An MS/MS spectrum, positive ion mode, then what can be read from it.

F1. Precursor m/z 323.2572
**Intense [over 40%]** 323.258 [C20H35O3+ (precursor)]
**Moderate [10 to 40%]** 95.085 [C7H11+] / 109.101 [C8H13+] / 121.101 [C9H13+] / 123.116 [C9H15+] / 135.116 [C10H15+] / 137.132 [C10H17+] / 177.163 [C13H21+] / 239.127 / 305.247 [C20H33O2+ (H2O lost)]
Result: Ion formula C20H35O3+; adduct and structure open. tR 9.7 min.

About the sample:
Source given for the study: environmental samples
Acquired on: Q Exactive
Setting: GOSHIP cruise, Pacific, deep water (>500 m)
Material: deep seawater dissolved organic matter
Study: Refractory Dissolved Organic Matter Project - Lab
MassIVE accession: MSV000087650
